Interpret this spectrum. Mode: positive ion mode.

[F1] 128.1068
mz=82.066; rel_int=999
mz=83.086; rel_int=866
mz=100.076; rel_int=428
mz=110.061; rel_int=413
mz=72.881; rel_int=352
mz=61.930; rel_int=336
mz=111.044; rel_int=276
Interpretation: Ion formula C7H14NO+; adduct and structure open. It comes off at 26.7 min. CE 30.
Peak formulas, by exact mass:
  82.066 = C5H8N+ (loss of C2H6O)
  83.086 = C6H11+ (loss of CH3NO)
  100.076 = C5H10NO+ (loss of C2H4)
Chance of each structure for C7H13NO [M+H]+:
  Cyclohexanecarboxamide, NC(=O)C1CCCCC1 0.11
  N-Cyclohexylformamide, O=CNC1CCCCC1 0.04
  something else 0.85

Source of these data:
Organism: Homo sapiens
Instrument: Agilent 6545 QTOF
Preparation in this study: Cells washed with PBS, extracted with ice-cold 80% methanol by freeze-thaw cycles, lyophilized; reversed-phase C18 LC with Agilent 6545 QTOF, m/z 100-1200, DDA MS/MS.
Material: breast cancer cells
Genotype: KDM2B knockdown (shKDM2B)
Extract: 80% methanol
Strain: MDA-MB-231
Sample: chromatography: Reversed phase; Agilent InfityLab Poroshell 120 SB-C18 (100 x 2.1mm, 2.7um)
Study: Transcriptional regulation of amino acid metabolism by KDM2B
